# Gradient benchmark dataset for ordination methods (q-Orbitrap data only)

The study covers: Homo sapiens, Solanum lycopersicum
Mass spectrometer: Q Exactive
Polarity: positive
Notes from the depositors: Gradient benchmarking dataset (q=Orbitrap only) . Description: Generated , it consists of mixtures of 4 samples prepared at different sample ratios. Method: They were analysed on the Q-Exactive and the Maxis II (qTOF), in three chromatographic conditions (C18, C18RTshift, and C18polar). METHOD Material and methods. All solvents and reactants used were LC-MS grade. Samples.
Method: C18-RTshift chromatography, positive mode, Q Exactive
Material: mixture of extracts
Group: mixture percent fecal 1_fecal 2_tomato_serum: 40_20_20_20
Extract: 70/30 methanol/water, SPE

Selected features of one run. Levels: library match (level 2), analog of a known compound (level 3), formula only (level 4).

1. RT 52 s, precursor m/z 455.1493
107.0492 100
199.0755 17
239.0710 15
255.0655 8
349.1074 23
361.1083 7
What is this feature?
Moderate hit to epsilon-viniferin, Oc1ccc(C=Cc2cc(O)cc3c2C(c2cc(O)cc(O)c2)C(c2ccc(O)cc2)O3)cc1; C28H22O6 as [M+H]+. The formula is firmer than the structure. Alternative with the same formula: Pallidol (Oc1ccc(C2c3c(O)cc(O)cc3C3C(c4ccc(O)cc4)c4c(O)cc(O)cc4C23)cc1). Belongs to 2-arylbenzofuran flavonoids.
Peak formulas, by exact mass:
361.1083 C22H17O5+ (C6H6O lost)
349.1074 C21H17O5+ (C7H6O lost)
255.0655 C15H11O4+
239.0710 C15H11O3+
199.0755 C13H11O2+
107.0492 C7H7O+

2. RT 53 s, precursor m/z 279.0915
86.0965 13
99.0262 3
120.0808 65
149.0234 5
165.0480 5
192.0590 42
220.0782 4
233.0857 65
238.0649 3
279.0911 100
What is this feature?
Ion C12H15N4O2S+, likely [M+H]+ of C12H14N4O2S; structure open.
Peak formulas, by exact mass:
279.0911 C12H15N4O2S+ precursor
238.0649 C10H12N3O2S+ (C2H3N lost)
233.0857 C11H13N4S+ (CH2O2 lost)
192.0590 C9H10N3S+ (C3H5NO2 lost)
165.0480 C8H9N2S+ (C4H6N2O2 lost)
120.0808 C8H10N+ (C4H5N3O2S lost)
99.0262 C5H7S+ (C7H8N4O2 lost)

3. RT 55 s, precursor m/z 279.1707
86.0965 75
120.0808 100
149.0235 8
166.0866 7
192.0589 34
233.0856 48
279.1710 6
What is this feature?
Ion C15H23N2O3+, likely [M+H]+ of C15H22N2O3; structure open. Likely class: Carboxylic acids and derivatives.
Peak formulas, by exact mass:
279.1710 C15H23N2O3+ precursor
166.0866 C9H12NO2+ (C6H11NO lost)
149.0235 C8H5O3+ (C7H18N2 lost)
120.0808 C8H10N+ (C7H13NO3 lost)
86.0965 C5H12N+ (C10H11NO3 lost)

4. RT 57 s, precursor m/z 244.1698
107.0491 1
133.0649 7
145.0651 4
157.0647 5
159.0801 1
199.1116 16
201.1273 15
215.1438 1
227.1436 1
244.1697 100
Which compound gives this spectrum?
Composition C16H22NO+; not identified further. Likely class: Morphinans.
Peak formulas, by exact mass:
244.1697 C16H22NO+ precursor
227.1436 C16H19O+ (NH3 lost)
215.1438 C15H19O+ (CH3N lost)
201.1273 C14H17O+ (C2H5N lost)
199.1116 C14H15O+ (C2H7N lost)
159.0801 C11H11O+ (C5H11N lost)
157.0647 C11H9O+ (C5H13N lost)
145.0651 C10H9O+ (C6H13N lost)
133.0649 C9H9O+ (C7H13N lost)
107.0491 C7H7O+ (C9H15N lost)

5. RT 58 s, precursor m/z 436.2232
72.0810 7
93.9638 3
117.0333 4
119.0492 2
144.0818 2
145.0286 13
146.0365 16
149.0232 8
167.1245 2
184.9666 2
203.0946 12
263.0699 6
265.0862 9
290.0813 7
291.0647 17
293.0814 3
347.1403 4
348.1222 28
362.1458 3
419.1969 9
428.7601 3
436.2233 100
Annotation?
Ion C25H30N3O4+, likely [M+H]+ of C25H29N3O4; structure open.
Chance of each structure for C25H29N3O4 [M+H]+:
Cadabicine, O=C1C=Cc2ccc(O)c(c2)Oc2ccc(cc2)C=CC(=O)NCCCNCCCCN1 27%
O=C1C=Cc2ccc(cc2)Oc2cc(ccc2O)C=CC(=O)NCCCNCCCCN1 (in silico) 8%
not listed 65%
Peak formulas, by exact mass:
436.2233 C25H30N3O4+ precursor
419.1969 C25H27N2O4+ (NH3 lost)
348.1222 C21H18NO4+ (C4H12N2 lost)
347.1403 C21H19N2O3+ (C4H11NO lost)
293.0814 C18H13O4+ (C7H17N3 lost)
291.0647 C18H11O4+ (C7H19N3 lost)
290.0813 C18H12NO3+ (C7H18N2O lost)
265.0862 C17H13O3+ (C8H17N3O lost)
263.0699 C17H11O3+ (C8H19N3O lost)
203.0946 C12H13NO2+•
149.0232 C8H5O3+
146.0365 C9H6O2+•
145.0286 C9H5O2+
144.0818 C10H10N+
119.0492 C8H7O+
117.0333 C8H5O+
72.0810 C4H10N+

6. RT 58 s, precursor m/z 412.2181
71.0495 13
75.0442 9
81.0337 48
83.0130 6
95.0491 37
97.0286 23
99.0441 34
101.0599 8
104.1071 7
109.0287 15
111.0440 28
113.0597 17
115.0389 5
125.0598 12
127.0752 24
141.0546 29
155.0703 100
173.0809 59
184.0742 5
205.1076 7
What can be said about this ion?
Composition C17H34NO10+; not identified further.
Peak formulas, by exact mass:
205.1076 C9H17O5+
173.0809 C8H13O4+
155.0703 C8H11O3+
141.0546 C7H9O3+
127.0752 C7H11O2+
125.0598 C7H9O2+
115.0389 C5H7O3+
113.0597 C6H9O2+
111.0440 C6H7O2+
109.0287 C6H5O2+
101.0599 C5H9O2+
99.0441 C5H7O2+
97.0286 C5H5O2+
95.0491 C6H7O+
83.0130 C4H3O2+
81.0337 C5H5O+
75.0442 C3H7O2+
71.0495 C4H7O+

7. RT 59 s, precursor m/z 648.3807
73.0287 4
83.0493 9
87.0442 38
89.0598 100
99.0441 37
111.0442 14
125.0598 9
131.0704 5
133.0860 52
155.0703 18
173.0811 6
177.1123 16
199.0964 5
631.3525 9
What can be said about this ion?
Ion C28H58NO15+, likely [M+NH4]+ of C28H54O15; structure open.
Chance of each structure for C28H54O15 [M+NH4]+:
OCCOCCOCCOCCOCCOCCOC1COC2C(OCCOCCOCCOCCOCCO)COC12 (in silico) 14%
not listed 86%
Peak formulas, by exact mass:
631.3525 C28H55O15+ (NH3 lost)
199.0964 C10H15O4+
177.1123 C8H17O4+
173.0811 C8H13O4+
155.0703 C8H11O3+
131.0704 C6H11O3+
125.0598 C7H9O2+
111.0442 C6H7O2+
99.0441 C5H7O2+
89.0598 C4H9O2+
87.0442 C4H7O2+
83.0493 C5H7O+
73.0287 C3H5O2+

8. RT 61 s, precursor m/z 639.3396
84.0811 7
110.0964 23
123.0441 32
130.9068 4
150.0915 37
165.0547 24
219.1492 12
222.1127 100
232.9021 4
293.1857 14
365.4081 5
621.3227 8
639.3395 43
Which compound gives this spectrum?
Ion C34H47N4O8+, likely [M+NH4]+ of C34H43N3O8; structure open.
Peak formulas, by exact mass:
639.3395 C34H47N4O8+ precursor
293.1857 C16H25N2O3+
222.1127 C12H16NO3+
219.1492 C13H19N2O+
165.0547 C9H9O3+
150.0915 C9H12NO+
123.0441 C7H7O2+
110.0964 C7H12N+
84.0811 C5H10N+
